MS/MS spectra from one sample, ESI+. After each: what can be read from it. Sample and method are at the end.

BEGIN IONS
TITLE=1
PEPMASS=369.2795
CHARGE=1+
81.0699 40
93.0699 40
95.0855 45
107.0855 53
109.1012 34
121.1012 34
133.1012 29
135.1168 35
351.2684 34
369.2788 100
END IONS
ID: The ion is C25H37O2+. Confidence 1.00. Retention 283 s.
Fragment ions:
- 81.0699 C6H9+
- 93.0699 C7H9+
- 95.0855 C7H11+
- 107.0855 C8H11+
- 109.1012 C8H13+
- 121.1012 C9H13+
- 133.1012 C10H13+
- 135.1168 C10H15+
- 351.2684 C25H35O+
- 369.2788 C25H37O2+ (precursor)

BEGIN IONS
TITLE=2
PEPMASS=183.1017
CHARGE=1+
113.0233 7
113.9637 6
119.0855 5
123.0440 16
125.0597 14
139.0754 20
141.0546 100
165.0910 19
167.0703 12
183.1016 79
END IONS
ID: Ion C10H15O3+, likely [M+H]+ of C10H14O3; structure open. Confidence 0.91. Retention 281 s.
Fragment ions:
- 113.0233 C5H5O3+
- 119.0855 C9H11+
- 123.0440 C7H7O2+
- 125.0597 C7H9O2+
- 139.0754 C8H11O2+
- 141.0546 C7H9O3+
- 165.0910 C10H13O2+
- 167.0703 C9H11O3+
- 183.1016 C10H15O3+ (precursor)

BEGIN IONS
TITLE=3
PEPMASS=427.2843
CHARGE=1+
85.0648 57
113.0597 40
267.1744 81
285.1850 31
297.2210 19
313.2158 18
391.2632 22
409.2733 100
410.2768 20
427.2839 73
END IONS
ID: The ion is C27H39O4+. Class: Steroids and steroid derivatives. Confidence 0.99. Retention 294 s.
Fragment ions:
- 85.0648 C5H9O+
- 113.0597 C6H9O2+
- 267.1744 C19H23O+
- 285.1850 C19H25O2+
- 297.2210 C21H29O+
- 313.2158 C21H29O2+
- 391.2632 C27H35O2+
- 409.2733 C27H37O3+
- 427.2839 C27H39O4+ (precursor)

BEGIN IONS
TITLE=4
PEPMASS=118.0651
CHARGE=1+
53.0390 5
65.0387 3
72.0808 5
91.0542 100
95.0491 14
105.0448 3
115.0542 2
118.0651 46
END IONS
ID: The ion is C8H8N+. Confidence 1.00. Retention 281 s.
Fragment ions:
- 53.0390 C4H5+
- 91.0542 C7H7+
- 118.0651 C8H8N+ (precursor)

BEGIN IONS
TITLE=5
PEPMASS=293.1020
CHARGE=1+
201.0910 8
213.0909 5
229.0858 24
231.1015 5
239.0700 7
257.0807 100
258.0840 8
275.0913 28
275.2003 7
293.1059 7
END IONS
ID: Tentative: Altenuene (C15H16O6, [M+H]+), COc1cc(O)c2c(c1)C1=CC(O)C(O)CC1(C)OC2=O, or a close isomer. Retention 301 s.
Fragment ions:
- 201.0910 C13H13O2+
- 213.0909 C14H13O2+
- 229.0858 C14H13O3+
- 231.1015 C14H15O3+
- 239.0700 C15H11O3+
- 257.0807 C15H13O4+
- 275.0913 C15H15O5+

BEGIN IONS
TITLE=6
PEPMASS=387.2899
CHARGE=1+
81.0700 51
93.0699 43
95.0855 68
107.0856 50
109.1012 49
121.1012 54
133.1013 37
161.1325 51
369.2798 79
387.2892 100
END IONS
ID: The ion is C25H39O3+. Confidence 1.00. Retention 279 s.
Fragment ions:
- 81.0700 C6H9+
- 93.0699 C7H9+
- 95.0855 C7H11+
- 107.0856 C8H11+
- 109.1012 C8H13+
- 121.1012 C9H13+
- 133.1013 C10H13+
- 161.1325 C12H17+
- 369.2798 C25H37O2+
- 387.2892 C25H39O3+ (precursor)

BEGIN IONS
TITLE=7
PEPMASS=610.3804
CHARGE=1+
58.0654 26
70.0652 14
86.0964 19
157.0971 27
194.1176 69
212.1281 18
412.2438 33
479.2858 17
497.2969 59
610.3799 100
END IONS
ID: Ion C30H52N5O8+, likely [M+H]+ of C30H51N5O8; structure open. Class: Peptidomimetics. Confidence 0.99. Retention 279 s.
Fragment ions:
- 58.0654 C3H8N+
- 70.0652 C4H8N+
- 86.0964 C5H12N+
- 157.0971 C7H13N2O2+
- 194.1176 C11H16NO2+
- 212.1281 C11H18NO3+
- 412.2438 C20H34N3O6+
- 479.2858 C24H39N4O6+
- 497.2969 C24H41N4O7+
- 610.3799 C30H52N5O8+ (precursor)

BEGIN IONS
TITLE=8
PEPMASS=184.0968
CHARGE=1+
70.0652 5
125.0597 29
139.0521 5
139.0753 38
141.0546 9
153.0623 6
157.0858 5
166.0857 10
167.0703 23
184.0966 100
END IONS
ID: The ion is C9H14NO3+. Confidence 1.00. Retention 291 s.
Fragment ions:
- 70.0652 C4H8N+
- 125.0597 C7H9O2+
- 139.0753 C8H11O2+
- 141.0546 C7H9O3+
- 157.0858 C8H13O3+
- 166.0857 C9H12NO2+
- 167.0703 C9H11O3+
- 184.0966 C9H14NO3+ (precursor)

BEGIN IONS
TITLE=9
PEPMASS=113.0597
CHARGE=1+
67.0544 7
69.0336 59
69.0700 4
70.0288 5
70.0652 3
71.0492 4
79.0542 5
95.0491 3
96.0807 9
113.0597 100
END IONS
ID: The ion is C6H9O2+. Possibly formed in the source. Confidence 1.00. Retention 285 s.
Fragment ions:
- 67.0544 C5H7+
- 69.0336 C4H5O+
- 69.0700 C5H9+
- 71.0492 C4H7O+
- 95.0491 C6H7O+
- 113.0597 C6H9O2+ (precursor)

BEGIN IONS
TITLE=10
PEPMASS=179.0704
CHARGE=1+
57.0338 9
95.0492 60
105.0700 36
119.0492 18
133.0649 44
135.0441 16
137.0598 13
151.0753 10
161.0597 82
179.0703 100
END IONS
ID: The ion is C10H11O3+. Confidence 1.00. Retention 271 s.
Fragment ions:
- 57.0338 C3H5O+
- 95.0492 C6H7O+
- 105.0700 C8H9+
- 119.0492 C8H7O+
- 133.0649 C9H9O+
- 135.0441 C8H7O2+
- 137.0598 C8H9O2+
- 151.0753 C9H11O2+
- 161.0597 C10H9O2+
- 179.0703 C10H11O3+ (precursor)

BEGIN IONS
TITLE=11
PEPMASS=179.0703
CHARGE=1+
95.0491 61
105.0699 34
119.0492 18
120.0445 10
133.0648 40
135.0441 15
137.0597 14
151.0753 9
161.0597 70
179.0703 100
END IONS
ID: Ion C10H11O3+, likely [M+H]+ of C10H10O3; structure open. Confidence 0.86. Retention 293 s.
Fragment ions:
- 95.0491 C6H7O+
- 105.0699 C8H9+
- 119.0492 C8H7O+
- 133.0648 C9H9O+
- 135.0441 C8H7O2+
- 137.0597 C8H9O2+
- 151.0753 C9H11O2+
- 161.0597 C10H9O2+
- 179.0703 C10H11O3+ (precursor)

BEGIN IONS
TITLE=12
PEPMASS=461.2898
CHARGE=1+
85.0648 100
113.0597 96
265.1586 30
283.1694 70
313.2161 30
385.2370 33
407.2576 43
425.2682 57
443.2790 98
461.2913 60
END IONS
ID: The ion is C27H41O6+. Confidence 1.00. Retention 281 s.
Fragment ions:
- 85.0648 C5H9O+
- 113.0597 C6H9O2+
- 283.1694 C19H23O2+
- 313.2161 C21H29O2+
- 385.2370 C24H33O4+
- 407.2576 C27H35O3+
- 425.2682 C27H37O4+
- 443.2790 C27H39O5+
- 461.2913 C27H41O6+ (precursor)

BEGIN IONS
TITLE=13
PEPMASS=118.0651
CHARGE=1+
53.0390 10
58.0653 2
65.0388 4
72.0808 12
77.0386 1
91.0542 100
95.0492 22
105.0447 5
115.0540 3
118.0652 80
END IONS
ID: The ion is C8H8N+. Confidence 1.00. Retention 292 s.
Fragment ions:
- 53.0390 C4H5+
- 91.0542 C7H7+
- 118.0652 C8H8N+ (precursor)

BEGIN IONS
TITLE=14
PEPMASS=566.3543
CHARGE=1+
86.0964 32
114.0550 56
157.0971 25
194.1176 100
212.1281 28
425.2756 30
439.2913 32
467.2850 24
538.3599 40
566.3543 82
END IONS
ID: The ion is C28H48N5O7+. Class: Peptidomimetics. Confidence 1.00. Retention 298 s.
Fragment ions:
- 86.0964 C5H12N+
- 114.0550 C5H8NO2+
- 157.0971 C7H13N2O2+
- 194.1176 C11H16NO2+
- 212.1281 C11H18NO3+
- 425.2756 C21H37N4O5+
- 439.2913 C22H39N4O5+
- 467.2850 C23H39N4O6+
- 538.3599 C27H48N5O6+
- 566.3543 C28H48N5O7+ (precursor)

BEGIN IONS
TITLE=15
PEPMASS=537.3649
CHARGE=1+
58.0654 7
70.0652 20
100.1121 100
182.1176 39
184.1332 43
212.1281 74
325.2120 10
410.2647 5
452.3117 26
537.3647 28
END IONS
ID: Ion C28H49N4O6+, likely [M+H]+ of C28H48N4O6; structure open. Confidence 0.93. Retention 274 s.
Fragment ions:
- 58.0654 C3H8N+
- 70.0652 C4H8N+
- 100.1121 C6H14N+
- 182.1176 C10H16NO2+
- 184.1332 C10H18NO2+
- 212.1281 C11H18NO3+
- 325.2120 C17H29N2O4+
- 410.2647 C21H36N3O5+
- 452.3117 C24H42N3O5+
- 537.3647 C28H49N4O6+ (precursor)

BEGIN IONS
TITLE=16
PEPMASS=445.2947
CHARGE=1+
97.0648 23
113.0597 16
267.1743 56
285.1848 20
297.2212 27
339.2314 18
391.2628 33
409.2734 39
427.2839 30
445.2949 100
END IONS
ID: The ion is C27H41O5+. Confidence 1.00. Retention 300 s.
Fragment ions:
- 97.0648 C6H9O+
- 113.0597 C6H9O2+
- 267.1743 C19H23O+
- 285.1848 C19H25O2+
- 297.2212 C21H29O+
- 339.2314 C23H31O2+
- 391.2628 C27H35O2+
- 409.2734 C27H37O3+
- 427.2839 C27H39O4+
- 445.2949 C27H41O5+ (precursor)

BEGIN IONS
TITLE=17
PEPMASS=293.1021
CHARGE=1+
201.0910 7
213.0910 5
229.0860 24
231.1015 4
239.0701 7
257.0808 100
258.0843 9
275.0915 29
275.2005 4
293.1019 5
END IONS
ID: Altenuene, C15H16O6, [M+H]+, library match (level 2). SMILES COc1cc(O)c2c(c1)C1=CC(O)C(O)CC1(C)OC2=O. Compound class: Organoheterocyclic compounds / Benzopyrans. Retention 278 s.
Fragment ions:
- 201.0910 C13H13O2+
- 213.0910 C14H13O2+
- 229.0860 C14H13O3+
- 231.1015 C14H15O3+
- 239.0701 C15H11O3+
- 257.0808 C15H13O4+
- 275.0915 C15H15O5+
- 293.1019 C15H17O6+ (precursor)

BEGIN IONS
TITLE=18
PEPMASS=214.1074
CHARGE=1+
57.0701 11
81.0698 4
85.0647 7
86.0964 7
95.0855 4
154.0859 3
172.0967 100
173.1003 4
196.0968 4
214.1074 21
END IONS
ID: The ion is C10H16NO4+. Confidence 1.00. Retention 285 s.
Fragment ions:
- 57.0701 C4H9+
- 85.0647 C5H9O+
- 86.0964 C5H12N+
- 95.0855 C7H11+
- 172.0967 C8H14NO3+
- 196.0968 C10H14NO3+
- 214.1074 C10H16NO4+ (precursor)

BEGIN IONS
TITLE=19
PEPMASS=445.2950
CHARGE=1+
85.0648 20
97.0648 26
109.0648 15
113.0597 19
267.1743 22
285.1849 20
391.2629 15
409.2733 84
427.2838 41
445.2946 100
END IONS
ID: The ion is C27H41O5+. Confidence 1.00. Retention 289 s.
Fragment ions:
- 85.0648 C5H9O+
- 97.0648 C6H9O+
- 109.0648 C7H9O+
- 113.0597 C6H9O2+
- 267.1743 C19H23O+
- 285.1849 C19H25O2+
- 391.2629 C27H35O2+
- 409.2733 C27H37O3+
- 427.2838 C27H39O4+
- 445.2946 C27H41O5+ (precursor)

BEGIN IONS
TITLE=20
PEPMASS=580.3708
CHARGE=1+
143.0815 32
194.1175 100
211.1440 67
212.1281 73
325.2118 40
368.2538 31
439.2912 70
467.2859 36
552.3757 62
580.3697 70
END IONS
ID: The ion is C29H50N5O7+. Class: Peptidomimetics. Confidence 1.00. Retention 302 s.
Fragment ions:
- 143.0815 C6H11N2O2+
- 194.1175 C11H16NO2+
- 211.1440 C11H19N2O2+
- 212.1281 C11H18NO3+
- 325.2118 C17H29N2O4+
- 368.2538 C19H34N3O4+
- 439.2912 C22H39N4O5+
- 467.2859 C23H39N4O6+
- 552.3757 C28H50N5O6+
- 580.3697 C29H50N5O7+ (precursor)

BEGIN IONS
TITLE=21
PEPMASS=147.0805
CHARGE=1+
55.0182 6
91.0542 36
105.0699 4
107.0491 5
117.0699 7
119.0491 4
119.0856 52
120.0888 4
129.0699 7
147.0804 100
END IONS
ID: The ion is C10H11O+. Confidence 1.00. Retention 279 s.
Fragment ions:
- 55.0182 C3H3O+
- 91.0542 C7H7+
- 105.0699 C8H9+
- 107.0491 C7H7O+
- 117.0699 C9H9+
- 119.0491 C8H7O+
- 119.0856 C9H11+
- 129.0699 C10H9+
- 147.0804 C10H11O+ (precursor)

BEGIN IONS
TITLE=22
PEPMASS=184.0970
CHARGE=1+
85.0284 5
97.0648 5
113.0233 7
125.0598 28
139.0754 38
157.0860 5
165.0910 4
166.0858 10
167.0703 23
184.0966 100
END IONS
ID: Ion C9H14NO3+, likely [M+H]+ of C9H13NO3; structure open. Confidence 0.92. Retention 271 s.
Ranked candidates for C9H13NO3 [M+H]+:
- 3-Aipta, CC(=O)C1=C(O)C(C(C)C)NC1=O 0.20
- something else 0.80
Fragment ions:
- 85.0284 C4H5O2+
- 97.0648 C6H9O+
- 113.0233 C5H5O3+
- 125.0598 C7H9O2+
- 139.0754 C8H11O2+
- 157.0860 C8H13O3+
- 166.0858 C9H12NO2+
- 167.0703 C9H11O3+
- 184.0966 C9H14NO3+ (precursor)

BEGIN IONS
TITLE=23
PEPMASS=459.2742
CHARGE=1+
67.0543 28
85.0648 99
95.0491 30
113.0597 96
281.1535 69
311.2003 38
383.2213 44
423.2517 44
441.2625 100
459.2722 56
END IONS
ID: The ion is C27H39O6+. Confidence 1.00. Retention 286 s.
Fragment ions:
- 67.0543 C5H7+
- 85.0648 C5H9O+
- 95.0491 C6H7O+
- 113.0597 C6H9O2+
- 281.1535 C19H21O2+
- 311.2003 C21H27O2+
- 383.2213 C24H31O4+
- 423.2517 C27H35O4+
- 441.2625 C27H37O5+
- 459.2722 C27H39O6+ (precursor)

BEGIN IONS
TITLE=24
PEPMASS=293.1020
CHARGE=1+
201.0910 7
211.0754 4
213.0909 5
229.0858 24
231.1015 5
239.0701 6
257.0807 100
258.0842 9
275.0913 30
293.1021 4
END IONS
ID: Level 2: Altenuene | C15H16O6 | [M+H]+ | O=C1OC2(C)CC(O)C(O)C=C2c2cc(OC)cc(O)c21. Retention 290 s.
Fragment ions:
- 201.0910 C13H13O2+
- 211.0754 C14H11O2+
- 213.0909 C14H13O2+
- 229.0858 C14H13O3+
- 231.1015 C14H15O3+
- 239.0701 C15H11O3+
- 257.0807 C15H13O4+
- 275.0913 C15H15O5+
- 293.1021 C15H17O6+ (precursor)

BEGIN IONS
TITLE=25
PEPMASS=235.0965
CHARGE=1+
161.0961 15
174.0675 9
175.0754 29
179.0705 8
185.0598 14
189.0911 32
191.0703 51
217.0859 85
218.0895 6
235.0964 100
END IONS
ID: Ion C13H15O4+, likely [M+H]+ of C13H14O4; structure open. Confidence 0.84. Retention 296 s.
Fragment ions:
- 161.0961 C11H13O+
- 174.0675 C11H10O2+•
- 175.0754 C11H11O2+
- 179.0705 C10H11O3+
- 185.0598 C12H9O2+
- 189.0911 C12H13O2+
- 191.0703 C11H11O3+
- 217.0859 C13H13O3+
- 235.0964 C13H15O4+ (precursor)

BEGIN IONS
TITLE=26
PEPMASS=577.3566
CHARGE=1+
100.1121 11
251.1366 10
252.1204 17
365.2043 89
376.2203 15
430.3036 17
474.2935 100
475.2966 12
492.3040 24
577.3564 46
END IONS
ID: Ion C28H50N4NaO7+, likely [M+Na]+ of C28H50N4O7; structure open. Confidence 0.94. Retention 288 s.
Fragment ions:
- 100.1121 C6H14N+
- 251.1366 C11H20N2NaO3+
- 252.1204 C11H19NNaO4+
- 376.2203 C18H31N3NaO4+
- 430.3036 C23H41N3NaO3+
- 474.2935 C24H41N3NaO5+
- 492.3040 C24H43N3NaO6+
- 577.3564 C28H50N4NaO7+ (precursor)

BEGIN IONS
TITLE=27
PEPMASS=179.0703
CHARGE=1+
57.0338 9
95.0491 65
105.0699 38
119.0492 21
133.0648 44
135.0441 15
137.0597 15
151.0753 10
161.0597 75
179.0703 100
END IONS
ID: The ion is C10H11O3+. Confidence 1.00. Retention 281 s.
Fragment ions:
- 57.0338 C3H5O+
- 95.0491 C6H7O+
- 105.0699 C8H9+
- 119.0492 C8H7O+
- 133.0648 C9H9O+
- 135.0441 C8H7O2+
- 137.0597 C8H9O2+
- 151.0753 C9H11O2+
- 161.0597 C10H9O2+
- 179.0703 C10H11O3+ (precursor)

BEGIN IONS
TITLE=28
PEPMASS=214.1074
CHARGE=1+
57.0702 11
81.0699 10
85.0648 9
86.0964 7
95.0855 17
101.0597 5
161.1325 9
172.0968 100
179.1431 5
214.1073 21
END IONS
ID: The ion is C10H16NO4+. Confidence 1.00. Retention 274 s.
Fragment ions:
- 57.0702 C4H9+
- 81.0699 C6H9+
- 85.0648 C5H9O+
- 86.0964 C5H12N+
- 95.0855 C7H11+
- 101.0597 C5H9O2+
- 172.0968 C8H14NO3+
- 214.1073 C10H16NO4+ (precursor)

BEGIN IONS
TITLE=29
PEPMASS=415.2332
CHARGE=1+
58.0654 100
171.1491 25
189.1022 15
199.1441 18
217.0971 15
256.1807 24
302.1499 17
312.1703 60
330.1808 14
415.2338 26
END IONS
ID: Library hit: Tentoxin; C22H30N4O4; [M+H]+; CC(C)CC1NC(=O)C(C)N(C)C(=O)CNC(=O)C(=Cc2ccccc2)N(C)C1=O. Regioisomers cannot be ruled out by MS2. Retention 273 s.
Fragment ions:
- 58.0654 C3H8N+
- 171.1491 C9H19N2O+
- 189.1022 C11H13N2O+
- 199.1441 C10H19N2O2+
- 217.0971 C12H13N2O2+
- 256.1807 C16H22N3+
- 302.1499 C16H20N3O3+
- 312.1703 C18H22N3O2+
- 330.1808 C18H24N3O3+
- 415.2338 C22H31N4O4+ (precursor)

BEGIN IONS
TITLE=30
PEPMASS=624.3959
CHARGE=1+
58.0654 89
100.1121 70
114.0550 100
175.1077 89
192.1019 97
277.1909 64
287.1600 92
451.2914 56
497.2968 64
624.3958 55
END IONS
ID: Ion C31H54N5O8+, likely [M+H]+ of C31H53N5O8; structure open. Class: Peptidomimetics. Confidence 1.00. Retention 282 s.
Ranked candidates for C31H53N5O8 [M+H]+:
- CCC(C)C1NC(=O)C2CCCN2C(=O)C(CC(C)(C)O)OC(=O)CCNC(=O)C(C)N(C)C(=O)C(C(C)CC)N(C)C1=O 0.43
- something else 0.57
Fragment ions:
- 58.0654 C3H8N+
- 100.1121 C6H14N+
- 114.0550 C5H8NO2+
- 175.1077 C7H15N2O3+
- 192.1019 C11H14NO2+
- 277.1909 C16H25N2O2+
- 287.1600 C13H23N2O5+
- 451.2914 C23H39N4O5+
- 497.2968 C24H41N4O7+
- 624.3958 C31H54N5O8+ (precursor)

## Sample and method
Species: Alternaria
Instrument: Q Exactive
Sample: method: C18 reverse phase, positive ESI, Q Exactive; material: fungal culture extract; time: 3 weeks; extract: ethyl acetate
Dataset: Chemical and Genetic Fungal Diversity
